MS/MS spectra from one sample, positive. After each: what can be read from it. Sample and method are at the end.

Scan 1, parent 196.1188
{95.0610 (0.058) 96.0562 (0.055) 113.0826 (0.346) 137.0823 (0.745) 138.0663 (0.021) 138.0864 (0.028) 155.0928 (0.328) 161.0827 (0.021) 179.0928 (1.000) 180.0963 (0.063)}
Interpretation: Composition C8H14N5O+; not identified further. Confidence 0.98. Eluted at 730 s.
Annotated peaks: 95.0610 C5H7N2+ | 96.0562 C4H6N3+ | 113.0826 C4H9N4+ | 137.0823 C6H9N4+ | 155.0928 C6H11N4O+ | 179.0928 C8H11N4O+

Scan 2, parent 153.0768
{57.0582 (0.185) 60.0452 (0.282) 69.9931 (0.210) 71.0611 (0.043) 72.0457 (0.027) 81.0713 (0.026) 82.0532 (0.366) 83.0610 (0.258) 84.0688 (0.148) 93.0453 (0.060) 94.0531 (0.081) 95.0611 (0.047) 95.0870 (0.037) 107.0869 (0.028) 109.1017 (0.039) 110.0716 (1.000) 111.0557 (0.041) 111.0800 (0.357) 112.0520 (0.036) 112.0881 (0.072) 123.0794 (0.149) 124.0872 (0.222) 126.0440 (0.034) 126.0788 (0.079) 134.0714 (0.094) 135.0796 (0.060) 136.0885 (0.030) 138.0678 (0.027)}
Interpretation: Composition C6H9N4O+; not identified further. This ion alone may not settle the call. Confidence 0.93. Eluted at 743 s.
Annotated peaks: 60.0452 C2H6NO+ | 71.0611 C3H7N2+ | 83.0610 C4H7N2+ | 93.0453 C5H5N2+ | 95.0611 C5H7N2+ | 110.0716 C5H8N3+ | 111.0557 C5H7N2O+

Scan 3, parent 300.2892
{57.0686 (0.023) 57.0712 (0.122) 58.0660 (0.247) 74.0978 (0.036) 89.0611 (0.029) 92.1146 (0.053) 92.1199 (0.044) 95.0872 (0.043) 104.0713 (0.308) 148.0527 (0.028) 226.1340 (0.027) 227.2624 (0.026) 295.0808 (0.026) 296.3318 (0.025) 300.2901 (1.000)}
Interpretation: Composition C18H38NO2+; not identified further. Confidence 1.00. Eluted at 702 s.
Annotated peaks: 57.0686 C4H9+ | 57.0712 C4H9+ | 58.0660 C3H8N+ | 74.0978 C4H12N+ | 95.0872 C7H11+ | 104.0713 C4H10NO2+ | 300.2901 precursor

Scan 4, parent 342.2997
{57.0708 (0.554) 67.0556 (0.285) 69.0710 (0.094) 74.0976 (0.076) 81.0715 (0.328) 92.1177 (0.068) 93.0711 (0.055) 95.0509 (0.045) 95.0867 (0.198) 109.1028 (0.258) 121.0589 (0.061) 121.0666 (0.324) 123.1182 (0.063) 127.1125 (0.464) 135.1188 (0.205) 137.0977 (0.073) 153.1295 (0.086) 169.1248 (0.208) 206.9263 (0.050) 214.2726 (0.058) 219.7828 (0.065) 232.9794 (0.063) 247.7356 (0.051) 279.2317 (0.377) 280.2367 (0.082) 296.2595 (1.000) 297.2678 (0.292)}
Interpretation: Composition C20H40NO3+; not identified further. Confidence 0.99. Eluted at 708 s.
Annotated peaks: 57.0708 C4H9+ | 67.0556 C5H7+ | 69.0710 C5H9+ | 74.0976 C4H12N+ | 81.0715 C6H9+ | 93.0711 C7H9+ | 95.0509 C6H7O+ | 95.0867 C7H11+ | 109.1028 C8H13+ | 121.0666 C8H9O+ | 123.1182 C9H15+ | 127.1125 C8H15O+ | 135.1188 C10H15+ | 137.0977 C9H13O+ | 153.1295 C10H17O+ | 279.2317 C18H31O2+ | 296.2595 C18H34NO2+

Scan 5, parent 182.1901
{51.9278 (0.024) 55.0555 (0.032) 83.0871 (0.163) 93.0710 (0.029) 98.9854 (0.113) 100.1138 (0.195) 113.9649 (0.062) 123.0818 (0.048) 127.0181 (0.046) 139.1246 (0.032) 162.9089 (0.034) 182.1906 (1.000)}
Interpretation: Composition C12H24N+; not identified further. Confidence 1.00. Eluted at 715 s.
Annotated peaks: 55.0555 C4H7+ | 83.0871 C6H11+ | 93.0710 C7H9+ | 100.1138 C6H14N+ | 182.1906 precursor

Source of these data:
Organism listed for the study: Law enforcement seizures, Powder
Extract: methanol
Material: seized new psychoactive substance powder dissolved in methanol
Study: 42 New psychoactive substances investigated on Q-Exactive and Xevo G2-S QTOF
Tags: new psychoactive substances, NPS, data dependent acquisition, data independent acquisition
